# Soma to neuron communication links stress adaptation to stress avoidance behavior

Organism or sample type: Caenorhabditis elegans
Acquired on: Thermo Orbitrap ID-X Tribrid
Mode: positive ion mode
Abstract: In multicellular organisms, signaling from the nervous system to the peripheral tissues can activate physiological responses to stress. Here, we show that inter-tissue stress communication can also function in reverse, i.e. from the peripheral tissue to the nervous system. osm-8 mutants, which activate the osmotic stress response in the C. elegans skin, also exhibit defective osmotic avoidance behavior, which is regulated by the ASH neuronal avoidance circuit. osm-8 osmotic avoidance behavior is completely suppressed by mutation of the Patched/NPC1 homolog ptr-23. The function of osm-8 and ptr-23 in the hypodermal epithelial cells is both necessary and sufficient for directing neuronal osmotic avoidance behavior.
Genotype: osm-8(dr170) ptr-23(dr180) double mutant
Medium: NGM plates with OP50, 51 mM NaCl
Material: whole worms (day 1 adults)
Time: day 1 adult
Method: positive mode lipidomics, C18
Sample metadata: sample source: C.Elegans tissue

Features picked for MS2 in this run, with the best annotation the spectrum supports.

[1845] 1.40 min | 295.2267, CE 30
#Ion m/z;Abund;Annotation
83.0493;56;C5H7O+
109.1010;86;C8H13+
123.0797;48;C8H11O+
123.1169;100;C9H15+
127.0755;98;C7H11O2+
133.0641;47;C9H9O+
137.0959;53;C9H13O+
149.1319;61;C11H17+
277.2147;64;C18H29O2+ (loss of H2O)
Assignment: Composition C18H31O3+; not identified further. Estimated probability 0.98.

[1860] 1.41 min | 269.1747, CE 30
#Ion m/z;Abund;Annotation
95.0861;81;C7H11+
111.0810;52;C7H11O+
123.1169;100;C9H15+
251.2034;73;
Assignment: Composition C15H25O4+; not identified further. Estimated probability 0.95.
Chance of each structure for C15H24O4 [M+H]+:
aignopsanoic acid B, CC1CCCC2(C)C(=O)C(C(O)C(=O)O)CCC12C, p=5%
C=C(C)C(=O)OCC1CC(C)C(OC(C)=O)C(C)C1, p=4%
C=C(C)C(=O)OC(C)C1CCC(COC(C)=O)CC1, p=4%
something else, p=87%

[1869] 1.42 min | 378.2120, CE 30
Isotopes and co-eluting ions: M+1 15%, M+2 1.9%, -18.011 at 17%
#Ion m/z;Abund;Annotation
54.0375;40;
57.0333;100;C3H5O+
59.0490;46;C3H7O+
71.0491;50;C4H7O+
74.0963;60;
97.0648;100;C6H9O+
99.0437;92;C5H7O2+
101.0596;82;C5H9O2+
113.0591;80;C6H9O2+
123.0804;68;C8H11O+
Assignment: Composition C17H32NO8+; not identified further. Estimated probability 0.98.

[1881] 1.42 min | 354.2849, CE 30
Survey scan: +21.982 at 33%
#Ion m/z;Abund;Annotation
59.0490;11;C3H7O+
87.0439;11;C4H7O2+
101.0955;6;C6H13O+
103.0751;100;C5H11O2+
119.0702;6;C5H11O3+
Assignment: C17H40NO6+; most likely C17H36O6 as [M+NH4]+. No structure assigned. Estimated probability 0.94.
Chance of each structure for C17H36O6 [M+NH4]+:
CCCCOCCOCCOCOCCOCCOCCCC, p=42%
something else, p=58%

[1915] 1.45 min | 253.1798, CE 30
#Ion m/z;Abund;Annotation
111.0809;100;C7H11O+
113.0590;72;C6H9O2+
123.0805;85;C8H11O+
123.1173;91;C9H15+
137.1321;85;C10H17+
153.1287;83;
Assignment: Composition C15H25O3+; not identified further. Estimated probability 0.95.
Chance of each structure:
2-Hydroxyisodavanone D, C=CC1(C)CCC(C(C)C(=O)C=CC(C)(C)O)O1 as [M+H]+, p=39%
C=CC1(C)CCC(C(C)C2(O)CC(C(C)C)OO2)O1 as [M+H-H2O]+, p=7%
C=CC1(C)CCC(C(C)C(=O)CC(O)C(=C)C)O1 as [M+H]+, p=4%
something else, p=50%

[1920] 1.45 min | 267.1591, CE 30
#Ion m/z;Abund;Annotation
76.9856;42;
121.1017;48;C9H13+
123.0799;100;C8H11O+
189.1273;42;C13H17O+ (loss of C2H6O3)
Assignment: Composition C15H23O4+; not identified further. Estimated probability 0.98.
Chance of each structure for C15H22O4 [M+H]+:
CC(=O)C=CC12OC1(C)C(OC(C)=O)CCC2(C)C, p=18%
[2-ethyl-3-oxo-2-[(E)-3-oxohex-4-enyl]cyclopentyl] acetate, CC=CC(=O)CCC1(CC)C(=O)CCC1OC(C)=O, p=5%
something else, p=77%

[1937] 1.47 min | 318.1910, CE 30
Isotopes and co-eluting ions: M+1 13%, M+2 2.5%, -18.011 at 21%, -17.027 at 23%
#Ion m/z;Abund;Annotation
88.9755;30;
97.0646;100;C6H9O+
99.0440;99;C5H7O2+
101.0599;69;C5H9O2+
107.9430;32;
113.0595;68;C6H9O2+
113.0954;31;C7H13O+
115.0752;64;C6H11O2+
157.0859;55;C8H13O3+
179.1074;38;
Assignment: Tentative composition C15H28NO6+. Estimated probability 0.87.

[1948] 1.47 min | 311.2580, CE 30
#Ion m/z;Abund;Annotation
83.0854;63;C6H11+
95.0851;57;C7H11+
109.1010;100;C8H13+
123.1163;57;C9H15+
137.1327;62;C10H17+
283.8896;58;
299.2597;48;
Assignment: Composition C19H35O3+; not identified further. Estimated probability 0.96.

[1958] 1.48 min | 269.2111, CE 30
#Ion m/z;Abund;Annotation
95.0853;98;C7H11+
109.1014;90;C8H13+
121.1013;100;C9H13+
123.1173;89;C9H15+
Assignment: Composition C16H29O3+; not identified further. Estimated probability 0.98.
Chance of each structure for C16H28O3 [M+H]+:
CC1CCC(C(O)(C(=O)O)C2CCCCC2)CC1C, p=9%
CC1CCC(C(O)(C(=O)O)C2CCCCC2)C(C)C1, p=8%
something else, p=83%

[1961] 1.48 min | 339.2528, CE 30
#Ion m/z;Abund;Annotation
95.0855;88;C7H11+
109.1018;100;C8H13+
123.0806;99;C8H11O+
127.1115;92;C8H15O+
Assignment: Composition C20H35O4+; not identified further. Estimated probability 0.99.
Chance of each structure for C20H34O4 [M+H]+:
Nuapapuin a methyl ester, COC(=O)C(C)C1CCC(C)(CCC2=C(C)CCCC2(C)C)OO1, p=29%
something else, p=71%

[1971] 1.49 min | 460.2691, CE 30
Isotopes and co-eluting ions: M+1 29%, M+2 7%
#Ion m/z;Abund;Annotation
69.0336;4;
88.1119;3;
107.0856;2;
119.0853;100;C9H11+
129.0548;3;
133.0649;5;C9H9O+
135.0804;29;C9H11O+
147.0654;4;
281.1382;2;
415.2112;3;
Assignment: Precursor ion composition C26H38NO6+; no structure assigned.

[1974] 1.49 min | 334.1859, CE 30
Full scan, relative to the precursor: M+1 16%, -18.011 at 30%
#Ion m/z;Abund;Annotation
57.0335;30;C3H5O+
59.0492;27;C3H7O+
69.0700;38;C5H9+
97.0649;100;C6H9O+
101.0595;43;C5H9O2+
109.0647;34;C7H9O+
113.0597;57;C6H9O2+
115.0752;40;C6H11O2+
131.0698;30;C6H11O3+
200.8932;26;
Assignment: Composition C15H28NO7+; not identified further. Estimated probability 0.97.

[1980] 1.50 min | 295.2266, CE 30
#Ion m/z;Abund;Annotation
83.0494;38;C5H7O+
84.0710;36;
97.0647;37;C6H9O+
102.0908;47;
109.1011;36;C8H13+
123.1169;100;C9H15+
135.1158;38;C10H15+
216.1231;35;
246.0018;33;
295.2278;41;precursor
Assignment: Composition C18H31O3+; not identified further. Estimated probability 0.93.

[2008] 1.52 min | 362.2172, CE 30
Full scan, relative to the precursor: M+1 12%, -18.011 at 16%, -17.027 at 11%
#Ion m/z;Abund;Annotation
57.0335;40;C3H5O+
97.0646;97;C6H9O+
99.0440;100;C5H7O2+
101.0599;71;C5H9O2+
113.0601;89;C6H9O2+
114.8837;32;
115.0749;41;C6H11O2+
121.1010;37;C9H13+
144.1024;37;
152.1082;53;
Assignment: Composition C17H32NO7+; not identified further. Estimated probability 0.97.

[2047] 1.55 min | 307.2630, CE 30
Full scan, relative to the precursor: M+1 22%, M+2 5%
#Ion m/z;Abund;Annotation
109.1007;50;C8H13+
111.1168;46;C8H15+
112.0518;46;
121.1008;50;C9H13+
123.1168;77;C9H15+
135.1178;46;
149.1326;75;C11H17+
219.1371;55;
289.2158;47;
307.2632;100;precursor
Assignment: Composition C20H35O2+; not identified further. Estimated probability 0.99.
Chance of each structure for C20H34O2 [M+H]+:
Crinitol, CC(C)=CCCC(C)=CC(O)CC(C)=CCCC(C)=CCO, p=20%
something else, p=80%

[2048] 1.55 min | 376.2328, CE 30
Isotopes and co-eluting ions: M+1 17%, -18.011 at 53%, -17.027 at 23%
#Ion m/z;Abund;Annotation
88.1120;83;C5H14N+
97.0648;72;C6H9O+
99.0442;84;C5H7O2+
108.9031;42;
113.0596;100;C6H9O2+
Assignment: Tentative composition C18H34NO7+. Estimated probability 0.89.

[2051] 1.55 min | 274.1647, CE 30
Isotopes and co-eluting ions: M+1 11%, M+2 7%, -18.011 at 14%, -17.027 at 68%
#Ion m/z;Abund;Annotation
101.0600;37;C5H9O2+
111.0808;42;C7H11O+
113.0597;70;C6H9O2+
193.1235;53;
211.1322;41;C12H19O3+ (loss of CH5NO2)
221.1171;31;C13H17O3+ (loss of 2 H2O + NH3)
239.1280;100;C13H19O4+ (loss of H2O + NH3)
257.1389;30;
Assignment: C13H24NO5+; most likely C13H20O5 as [M+NH4]+. No structure assigned. Estimated probability 0.96.
Chance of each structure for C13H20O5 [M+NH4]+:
CC1CC(C)(C2OC(=O)C(C)C(O)C2C)OC1=O, p=20%
CC(=O)C1(C)CC2(O)CC(C)(C(C)=O)OC2(C)O1, p=8%
something else, p=72%

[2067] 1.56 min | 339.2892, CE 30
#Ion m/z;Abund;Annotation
109.9624;60;
123.0810;65;C8H11O+
123.1165;100;C9H15+
147.1181;63;
151.1476;83;C11H19+
169.1220;70;C10H17O2+
298.2879;86;
313.3192;63;
321.2782;88;C21H37O2+ (loss of H2O)
Assignment: Composition C21H39O3+; not identified further. Estimated probability 0.90.
Chance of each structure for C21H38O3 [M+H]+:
COC(=O)CC(C)CCC1C(C)(O)CCC2C(C)(C)CCCC21C, p=20%
something else, p=80%

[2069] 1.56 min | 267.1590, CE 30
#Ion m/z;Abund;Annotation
109.1018;92;C8H13+
115.9655;62;
123.0803;100;C8H11O+
169.0850;71;C9H13O3+ (loss of C6H10O)
Assignment: Composition C15H23O4+; not identified further. Estimated probability 0.98.

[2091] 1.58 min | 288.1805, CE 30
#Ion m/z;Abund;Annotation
88.0755;60;C4H10NO+
97.0647;20;C6H9O+
101.0589;22;C5H9O2+
106.0863;100;C4H12NO2+
113.0592;17;C6H9O2+
248.0332;19;
Assignment: Composition C14H26NO5+; not identified further. Estimated probability 0.97.

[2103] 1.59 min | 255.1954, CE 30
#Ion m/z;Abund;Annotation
90.0657;65;
90.9510;59;
109.1007;62;C8H13+
111.0439;89;C6H7O2+
112.0731;58;
153.1274;84;C10H17O+
167.1065;100;C10H15O2+ (loss of C5H12O)
237.1864;97;
Assignment: Composition C15H27O3+; not identified further. Estimated probability 0.94.

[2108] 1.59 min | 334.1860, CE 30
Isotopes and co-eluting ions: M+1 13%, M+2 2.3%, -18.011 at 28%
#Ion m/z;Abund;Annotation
57.0335;40;C3H5O+
69.0700;28;C5H9+
95.0866;31;
97.0647;100;C6H9O+
99.0441;36;C5H7O2+
101.0598;72;C5H9O2+
109.0650;36;C7H9O+
111.0800;36;C7H11O+
113.0596;87;C6H9O2+
131.0703;38;C6H11O3+
Assignment: Composition C15H28NO7+; not identified further. Estimated probability 0.97.

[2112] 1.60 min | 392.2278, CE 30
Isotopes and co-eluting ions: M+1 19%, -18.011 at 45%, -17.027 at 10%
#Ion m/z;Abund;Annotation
88.1121;100;
95.0855;48;C7H11+
97.0647;92;C6H9O+
99.0436;70;C5H7O2+
113.0593;86;C6H9O2+
123.0806;75;C8H11O+
149.0239;63;C8H5O3+
169.9483;47;
Assignment: Tentative composition C18H34NO8+. Estimated probability 0.69.

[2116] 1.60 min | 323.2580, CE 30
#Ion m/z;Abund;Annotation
54.9488;32;
83.0490;48;C5H7O+
109.1009;41;C8H13+
111.0806;66;C7H11O+
123.1170;49;C9H15+
127.1124;40;C8H15O+
139.1121;39;C9H15O+
151.1482;59;C11H19+
305.2473;100;C20H33O2+ (loss of H2O)
Assignment: Composition C20H35O3+; not identified further. Estimated probability 1.00.

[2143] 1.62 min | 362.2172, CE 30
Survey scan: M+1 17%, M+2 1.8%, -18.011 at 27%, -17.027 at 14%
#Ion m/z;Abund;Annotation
73.0648;28;C4H9O+
90.9532;34;
97.0648;68;C6H9O+
99.0438;100;C5H7O2+
113.0597;65;C6H9O2+
Assignment: Composition C17H32NO7+; not identified further. Estimated probability 0.93.

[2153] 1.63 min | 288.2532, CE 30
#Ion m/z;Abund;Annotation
81.0785;19;
88.0757;63;C4H10NO+
106.0857;100;C4H12NO2+
109.1040;20;
113.0587;25;C6H9O2+
227.2003;41;C14H27O2+ (loss of C2H7NO)
235.1327;24;
Assignment: Lauryl diethanolamide, CCCCCCCCCCCC(=O)N(CCO)CCO or a close isomer (C16H33NO3, [M+H]+). Estimated probability 0.95.
Chance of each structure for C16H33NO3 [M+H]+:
Lauryl diethanolamide, CCCCCCCCCCCC(=O)N(CCO)CCO, p=15%
something else, p=85%

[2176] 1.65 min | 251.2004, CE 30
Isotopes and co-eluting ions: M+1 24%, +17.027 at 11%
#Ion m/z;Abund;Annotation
109.0647;17;C7H9O+
109.1014;12;C8H13+
123.0802;11;C8H11O+
123.1167;26;C9H15+
133.0647;20;C9H9O+
151.1115;94;C10H15O+
151.1485;14;C11H19+
152.1190;13;
155.1532;9;
251.1998;100;precursor
Assignment: Composition C16H27O2+; not identified further. Estimated probability 0.99.

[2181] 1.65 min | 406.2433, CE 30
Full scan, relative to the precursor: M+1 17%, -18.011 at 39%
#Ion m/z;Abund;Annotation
88.1120;64;C5H14N+
97.0650;60;C6H9O+
102.0911;100;C5H12NO+
115.0758;53;C6H11O2+
123.1166;67;C9H15+
169.0857;79;C9H13O3+
185.9669;45;
362.2561;44;
Assignment: Tentative composition C19H36NO8+. Estimated probability 0.65.

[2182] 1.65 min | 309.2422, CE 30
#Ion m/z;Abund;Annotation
96.9483;45;
109.1005;74;C8H13+
123.0802;47;C8H11O+
123.1165;47;C9H15+
309.2414;100;precursor
Assignment: Composition C19H33O3+; not identified further. Estimated probability 0.94.
Chance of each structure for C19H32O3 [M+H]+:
CCCCC(CC)CC1(CC)C=C(CC)C(=CC(=O)OC)O1, p=26%
CCC1CC(CC(=O)OC2(CC)CC3CCC2C3)C(CC)O1, p=4%
ethyl 2-cyclohexylidene-3-oxoundecanoate, CCCCCCCCC(=O)C(C(=O)OCC)=C1CCCCC1, p=3%
CC(C)=CCCC(C)=CCCC1(C)OC(C(C)(C)C)OC1=O, p=3%
something else, p=64%

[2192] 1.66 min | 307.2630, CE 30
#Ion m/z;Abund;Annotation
123.0805;69;C8H11O+
123.1163;100;C9H15+
169.0860;56;
Assignment: Composition C20H35O2+; not identified further. Class: Prenol lipids. Estimated probability 0.97.
